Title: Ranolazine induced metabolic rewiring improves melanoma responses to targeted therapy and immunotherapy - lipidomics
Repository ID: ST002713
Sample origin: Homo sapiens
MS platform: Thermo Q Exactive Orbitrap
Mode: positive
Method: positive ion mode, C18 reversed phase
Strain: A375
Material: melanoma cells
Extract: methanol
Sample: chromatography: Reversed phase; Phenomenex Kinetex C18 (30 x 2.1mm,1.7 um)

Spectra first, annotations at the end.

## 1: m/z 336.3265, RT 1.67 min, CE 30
69.0706 60 C5H9+
81.0705 79 C6H9+
83.0862 92 C6H11+
92.1040 71
95.0863 100 C7H11+
97.1019 50 C7H13+
109.1015 86 C8H13+
301.2906 71 C22H37+ (loss of H2O + NH3)
319.2997 61
331.9209 45
## 2: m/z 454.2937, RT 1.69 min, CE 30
63.0694 29
88.1124 50 C5H14N+
92.1054 52
109.9631 43
285.7455 33
313.2741 100 C19H37O3+
403.7149 38
## 3: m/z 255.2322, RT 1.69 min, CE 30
69.0705 100 C5H9+
95.0859 77 C7H11+
95.1225 58
123.1169 85 C9H15+
## 4: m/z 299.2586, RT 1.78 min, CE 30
57.0709 68 C4H9+
81.0710 54 C6H9+
85.1018 83 C6H13+
92.1045 64
95.0860 100 C7H11+
109.1017 99 C8H13+
## 5: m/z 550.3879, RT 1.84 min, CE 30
59.0613 29
88.1128 31 C5H14N+
104.1074 64 C5H14NO+
184.0734 100 C5H15NO4P+
481.3656 37
495.7830 33
## 6: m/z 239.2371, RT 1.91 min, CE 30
57.0709 100 C4H9+
67.0551 26 C5H7+
69.0708 16 C5H9+
71.0864 69 C5H11+
81.0706 32 C6H9+
83.0863 24 C6H11+
85.1019 35 C6H13+
95.0862 57 C7H11+
97.1019 13 C7H13+
109.1016 25 C8H13+
## 7: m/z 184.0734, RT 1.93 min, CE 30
60.0816 7 C3H10N+
86.0972 42 C5H12N+ (loss of H3PO4)
92.1009 6
101.0091 5
119.0195 20
124.0841 3
125.0001 25 C2H6O4P+ (loss of C3H9N)
137.0298 7
142.0350 10
184.0735 100 C5H15NO4P+ precursor
## 8: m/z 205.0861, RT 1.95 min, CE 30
57.0708 27 C4H9+
92.1040 3
94.0251 2
100.9964 2
149.0235 100 C8H5O3+ (loss of C4H8)

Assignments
1 (336.3265): The ion is C22H42NO+.
2 (454.2937): Level 3: LPE 16:0 | C21H44NO7P | [M+H]+.
3 (255.2322): The ion is C16H31O2+.
Ranked candidates for C16H30O2 [M+H]+: 11Z-Tetradecenyl acetate, CCC=CCCCCCCCCCCOC(C)=O: 34%; 16-Hexadecanolide, O=C1CCCCCCCCCCCCCCCO1: 7%; CC1OCCC1C1(C)CCCC(C)(C)C1CCO: 6%; something else: 53%
4 (299.2586): The ion is C18H35O3+.
5 (550.3879): Fragments are those of a lysophosphatidylcholine. Mass fits LPC 20:1, C28H56NO7P, as [M+H]+.
6 (239.2371): The ion is C16H31O+.
7 (184.0734): The ion is C5H15NO4P+.
8 (205.0861): The ion is C12H13O3+.
Ranked candidates for C12H14O4 [M+H-H2O]+: Monobutyl phthalate, CCCCOC(=O)c1ccccc1C(=O)O: 30%; Diethyl phthalate, CCOC(=O)c1ccccc1C(=O)OCC: 9%; something else: 61%
